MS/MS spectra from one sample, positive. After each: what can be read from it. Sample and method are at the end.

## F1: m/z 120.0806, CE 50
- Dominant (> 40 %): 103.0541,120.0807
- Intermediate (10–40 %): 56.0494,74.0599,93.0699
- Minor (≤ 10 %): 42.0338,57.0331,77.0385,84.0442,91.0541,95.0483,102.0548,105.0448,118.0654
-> The ion is C8H10N+. May be an in-source fragment. Confidence 1.00. Retention time: 12.3 min.
Peak assignments: m/z 120.0807 C8H10N+ precursor | m/z 103.0541 C8H7+ (NH3 lost) | m/z 93.0699 C7H9+ (HCN lost) | m/z 91.0541 C7H7+ (CH3N lost) | m/z 77.0385 C6H5+ (C2H5N lost) | m/z 56.0494 C3H6N+ (C5H4 lost)

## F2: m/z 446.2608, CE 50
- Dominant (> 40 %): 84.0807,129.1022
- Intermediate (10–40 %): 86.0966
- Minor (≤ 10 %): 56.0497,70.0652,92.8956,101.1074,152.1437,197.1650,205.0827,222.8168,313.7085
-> Likely formula C19H35N5O7 ([M+H]+, ion C19H36N5O7+). Confidence 0.97. Retention time: 12.3 min.
Peak assignments: m/z 205.0827 C7H13N2O5+ | m/z 152.1437 C10H18N+ | m/z 129.1022 C6H13N2O+ | m/z 86.0966 C5H12N+ | m/z 84.0807 C5H10N+ | m/z 70.0652 C4H8N+

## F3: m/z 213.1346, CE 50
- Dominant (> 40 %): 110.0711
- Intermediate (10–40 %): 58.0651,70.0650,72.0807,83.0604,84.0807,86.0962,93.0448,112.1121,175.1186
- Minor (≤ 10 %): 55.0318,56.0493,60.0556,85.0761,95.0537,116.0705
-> Likely formula C9H16N4O2 ([M+H]+, ion C9H17N4O2+). Confidence 0.93. Retention time: 12.3 min.
Peak assignments: m/z 175.1186 C6H15N4O2+ (C3H2 lost) | m/z 116.0705 C5H10NO2+ (C4H7N3 lost) | m/z 112.1121 C7H14N+ | m/z 110.0711 C5H8N3+ | m/z 93.0448 C5H5N2+ | m/z 86.0962 C5H12N+ | m/z 85.0761 C4H9N2+ | m/z 84.0807 C5H10N+ | m/z 83.0604 C4H7N2+ | m/z 72.0807 C4H10N+ | m/z 70.0650 C4H8N+ | m/z 58.0651 C3H8N+ | m/z 56.0493 C3H6N+
Possible structures for C9H16N4O2 [M+H]+ (probability): 13% 3-aminopropyl (2S)-2-amino-3-(1H-imidazol-5-yl)propanoate, NCCCOC(=O)C(N)Cc1cnc[nH]1 | 6% NC(Cc1cnc[nH]1)C(=O)NCCCO (in silico) | 81% not listed

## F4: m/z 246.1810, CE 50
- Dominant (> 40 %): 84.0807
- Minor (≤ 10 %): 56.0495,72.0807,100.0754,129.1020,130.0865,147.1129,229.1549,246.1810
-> Likely formula C11H23N3O3 ([M+H]+, ion C11H24N3O3+). Confidence 1.00. Retention time: 12.3 min.
Peak assignments: m/z 246.1810 C11H24N3O3+ precursor | m/z 147.1129 C6H15N2O2+ (C5H9NO lost) | m/z 129.1020 C6H13N2O+ | m/z 84.0807 C5H10N+
Possible structures for C11H23N3O3 [M+H]+ (probability): 30% Lysylvaline, CC(C)C(NC(=O)C(N)CCCCN)C(=O)O | 5% Valyllysine, CC(C)C(N)C(=O)NC(CCCCN)C(=O)O | 65% not listed

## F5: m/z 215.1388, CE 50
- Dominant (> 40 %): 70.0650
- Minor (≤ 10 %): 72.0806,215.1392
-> Level 2: H-Pro-Val-OH | C10H18N2O3 | [M+H]+ | C1CCNC1C(=O)NC(C(=O)O)C(C)C A positional isomer or stereoisomer could give the same spectrum. Retention time: 12.3 min.
Peak assignments: m/z 215.1392 C10H19N2O3+ precursor | m/z 72.0806 C4H10N+ valine immonium | m/z 70.0650 C4H8N+ pyrrolinium (proline/pyrrolidine immonium)

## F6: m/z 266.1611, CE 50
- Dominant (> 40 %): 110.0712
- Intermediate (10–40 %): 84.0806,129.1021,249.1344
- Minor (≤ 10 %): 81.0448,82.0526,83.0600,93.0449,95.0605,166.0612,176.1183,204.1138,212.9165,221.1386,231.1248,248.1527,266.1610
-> The ion is C12H20N5O2+. Confidence 0.95. Retention time: 12.3 min.
Peak assignments: m/z 266.1610 C12H20N5O2+ precursor | m/z 249.1344 C12H17N4O2+ (NH3 lost) | m/z 176.1183 C10H14N3+ (C2H6N2O2 lost) | m/z 129.1021 C6H13N2O+ | m/z 110.0712 C5H8N3+ | m/z 84.0806 C5H10N+ | m/z 83.0600 C4H7N2+

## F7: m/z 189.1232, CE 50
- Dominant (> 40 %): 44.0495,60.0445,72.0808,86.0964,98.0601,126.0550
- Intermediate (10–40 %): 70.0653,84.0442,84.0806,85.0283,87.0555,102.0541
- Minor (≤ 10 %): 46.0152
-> The ion is C8H17N2O3+. Likely class: Carboxylic acids and derivatives. May be an in-source fragment. Confidence 1.00. Retention time: 12.3 min.
Peak assignments: m/z 126.0550 C6H8NO2+ (C2H9NO lost) | m/z 102.0541 C4H8NO2+ (C4H9NO lost) | m/z 98.0601 C5H8NO+ (C3H9NO2 lost) | m/z 87.0555 C3H7N2O+ | m/z 86.0964 C5H12N+ | m/z 85.0283 C4H5O2+ | m/z 84.0806 C5H10N+ | m/z 84.0442 C4H6NO+ | m/z 72.0808 C4H10N+ | m/z 70.0653 C4H8N+ | m/z 60.0445 C2H6NO+ | m/z 44.0495 C2H6N+

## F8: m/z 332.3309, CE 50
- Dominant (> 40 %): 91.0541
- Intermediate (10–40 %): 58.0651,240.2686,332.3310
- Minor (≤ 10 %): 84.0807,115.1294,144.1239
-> The ion is C23H42N+. Confidence 1.00. Retention time: 12.3 min.
Peak assignments: m/z 332.3310 C23H42N+ precursor | m/z 240.2686 C16H34N+ (C7H8 lost) | m/z 91.0541 C7H7+ | m/z 84.0807 C5H10N+ | m/z 58.0651 C3H8N+

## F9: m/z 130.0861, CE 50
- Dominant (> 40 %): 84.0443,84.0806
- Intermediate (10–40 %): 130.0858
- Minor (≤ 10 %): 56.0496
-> The ion is C6H12NO2+. Likely class: Carboxylic acids and derivatives. May be an in-source fragment. Confidence 1.00. Retention time: 12.3 min.
Peak assignments: m/z 130.0858 C6H12NO2+ precursor | m/z 84.0806 C5H10N+ (CH2O2 lost) | m/z 84.0443 C4H6NO+ (C2H6O lost) | m/z 56.0496 C3H6N+ (C3H6O2 lost)

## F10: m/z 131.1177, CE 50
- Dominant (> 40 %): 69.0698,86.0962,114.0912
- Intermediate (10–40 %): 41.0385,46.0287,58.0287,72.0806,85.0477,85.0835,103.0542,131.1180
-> Likely formula C6H14N2O ([M+H]+, ion C6H15N2O+). Confidence 0.97. Retention time: 12.3 min.
Peak assignments: m/z 131.1180 C6H15N2O+ precursor | m/z 114.0912 C6H12NO+ (NH3 lost) | m/z 86.0962 C5H12N+ (CH3NO lost) | m/z 72.0806 C4H10N+ (C2H5NO lost) | m/z 69.0698 C5H9+ (CH6N2O lost) | m/z 58.0287 C2H4NO+ (C4H11N lost) | m/z 46.0287 CH4NO+ (C5H11N lost) | m/z 41.0385 C3H5+ (C3H10N2O lost)
Possible structures for C6H14N2O [M+H]+ (probability): 45% N-(5-aminopentyl)formamide, NCCCCCNC=O | 55% not listed

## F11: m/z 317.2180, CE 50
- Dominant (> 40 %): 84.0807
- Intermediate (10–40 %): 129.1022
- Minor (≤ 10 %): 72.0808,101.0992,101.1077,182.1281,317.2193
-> Likely formula C14H28N4O4 ([M+H]+, ion C14H29N4O4+). Confidence 0.98. Retention time: 12.3 min.
Peak assignments: m/z 317.2193 C14H29N4O4+ precursor | m/z 129.1022 C6H13N2O+ | m/z 101.1077 C5H13N2+ | m/z 84.0807 C5H10N+

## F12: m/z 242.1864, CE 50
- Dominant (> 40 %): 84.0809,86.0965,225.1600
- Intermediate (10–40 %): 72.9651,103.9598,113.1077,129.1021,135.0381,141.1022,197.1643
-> Likely formula C12H23N3O2 ([M+H]+, ion C12H24N3O2+). Confidence 0.73. Retention time: 12.3 min.
Peak assignments: m/z 225.1600 C12H21N2O2+ (NH3 lost) | m/z 197.1643 C11H21N2O+ (CH3NO lost) | m/z 141.1022 C7H13N2O+ | m/z 129.1021 C6H13N2O+ | m/z 113.1077 C6H13N2+ | m/z 86.0965 C5H12N+ | m/z 84.0809 C5H10N+
Possible structures for C12H23N3O2 [M+H]+ (probability): 23% 3-(4-aminobutyl)-6-(2-methylpropyl)piperazine-2,5-dione, CC(C)CC1NC(=O)C(CCCCN)NC1=O | 4% 3-(4-aminobutyl)-6-[(2S)-butan-2-yl]piperazine-2,5-dione, CCC(C)C1NC(=O)C(CCCCN)NC1=O (in silico) | 73% not listed

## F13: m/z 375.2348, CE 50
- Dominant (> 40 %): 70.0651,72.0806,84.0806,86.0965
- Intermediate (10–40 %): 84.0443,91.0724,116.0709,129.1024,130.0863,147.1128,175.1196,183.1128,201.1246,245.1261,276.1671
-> Likely formula C15H30N6O5 ([M+H]+, ion C15H31N6O5+). Likely class: Polypeptides. Confidence 0.92. Retention time: 12.3 min.
Peak assignments: m/z 276.1671 C10H22N5O4+ (C5H9NO lost) | m/z 183.1128 C9H15N2O2+ | m/z 175.1196 C6H15N4O2+ | m/z 147.1128 C6H15N2O2+ | m/z 130.0863 C6H12NO2+ | m/z 129.1024 C6H13N2O+ | m/z 116.0709 C5H10NO2+ | m/z 86.0965 C5H12N+ | m/z 84.0806 C5H10N+ | m/z 84.0443 C4H6NO+ | m/z 72.0806 C4H10N+ | m/z 70.0651 C4H8N+

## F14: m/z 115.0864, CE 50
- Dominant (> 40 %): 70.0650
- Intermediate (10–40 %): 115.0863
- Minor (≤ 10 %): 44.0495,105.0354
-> The ion is C5H11N2O+. May be an in-source fragment. Confidence 1.00. Retention time: 12.3 min.
Peak assignments: m/z 115.0863 C5H11N2O+ precursor | m/z 70.0650 C4H8N+ (CH3NO lost) | m/z 44.0495 C2H6N+ (C3H5NO lost)

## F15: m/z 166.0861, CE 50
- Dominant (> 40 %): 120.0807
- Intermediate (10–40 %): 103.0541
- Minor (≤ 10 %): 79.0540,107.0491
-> C9H11NO2, seen as [M+H]+. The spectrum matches Phenylalanine, NC(Cc1ccccc1)C(=O)O (MSI level 2). Retention time: 12.3 min.
Peak assignments: m/z 120.0807 C8H10N+ (CH2O2 lost) | m/z 107.0491 C7H7O+ (C2H5NO lost) | m/z 103.0541 C8H7+ (CH5NO2 lost) | m/z 79.0540 C6H7+ (C3H5NO2 lost)

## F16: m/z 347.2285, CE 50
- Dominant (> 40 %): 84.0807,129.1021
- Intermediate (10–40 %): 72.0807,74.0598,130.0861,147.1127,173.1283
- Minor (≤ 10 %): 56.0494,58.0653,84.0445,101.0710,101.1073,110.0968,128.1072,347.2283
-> Likely formula C15H30N4O5 ([M+H]+, ion C15H31N4O5+). Likely class: Polypeptides. Confidence 1.00. Retention time: 12.3 min.
Peak assignments: m/z 347.2283 C15H31N4O5+ precursor | m/z 173.1283 C8H17N2O2+ | m/z 147.1127 C6H15N2O2+ | m/z 130.0861 C6H12NO2+ | m/z 129.1021 C6H13N2O+ | m/z 128.1072 C7H14NO+ | m/z 101.1073 C5H13N2+ | m/z 101.0710 C4H9N2O+ | m/z 84.0807 C5H10N+ | m/z 84.0445 C4H6NO+ | m/z 74.0598 C3H8NO+ | m/z 72.0807 C4H10N+ | m/z 56.0494 C3H6N+
Possible structures for C15H30N4O5 [M+H]+ (probability): 49% threonylvalyllysine, CC(C)C(NC(=O)C(N)C(C)O)C(=O)NC(CCCCN)C(=O)O | 51% not listed

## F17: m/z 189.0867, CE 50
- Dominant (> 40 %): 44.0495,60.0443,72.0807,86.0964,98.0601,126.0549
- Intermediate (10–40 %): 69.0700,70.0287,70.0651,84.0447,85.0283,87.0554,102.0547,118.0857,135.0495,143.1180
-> The ion is C7H13N2O4+. Confidence 0.98. Retention time: 12.3 min.
Peak assignments: m/z 126.0549 C6H8NO2+ (CH5NO2 lost) | m/z 118.0857 C5H12NO2+ (C2HNO2 lost) | m/z 102.0547 C4H8NO2+ (C3H5NO2 lost) | m/z 98.0601 C5H8NO+ (C2H5NO3 lost) | m/z 87.0554 C3H7N2O+ | m/z 86.0964 C5H12N+ | m/z 85.0283 C4H5O2+ | m/z 84.0447 C4H6NO+ | m/z 72.0807 C4H10N+ | m/z 70.0651 C4H8N+ | m/z 70.0287 C3H4NO+ | m/z 69.0700 C5H9+ | m/z 60.0443 C2H6NO+ | m/z 44.0495 C2H6N+

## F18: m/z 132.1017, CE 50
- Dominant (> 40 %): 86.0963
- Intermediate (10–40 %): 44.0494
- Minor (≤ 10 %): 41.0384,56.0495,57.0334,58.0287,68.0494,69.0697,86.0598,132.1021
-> Tentative: Leucine (C6H13NO2, [M+H]+), CC(C)CC(N)C(=O)O, or a close isomer. The spectrum does not separate it from Norleucine (CCCCC(N)C(=O)O). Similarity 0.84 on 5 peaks. Retention time: 12.3 min.
Peak assignments: m/z 132.1021 C6H14NO2+ precursor | m/z 86.0963 C5H12N+ (CH2O2 lost) | m/z 69.0697 C5H9+ (CH5NO2 lost) | m/z 44.0494 C2H6N+ (C4H8O2 lost) | m/z 41.0384 C3H5+ (C3H9NO2 lost)

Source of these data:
Mass spectrometer: Thermo Orbitrap Exploris 240
Run type: pooled QC
Sample: material: Bacterial cells
Dataset: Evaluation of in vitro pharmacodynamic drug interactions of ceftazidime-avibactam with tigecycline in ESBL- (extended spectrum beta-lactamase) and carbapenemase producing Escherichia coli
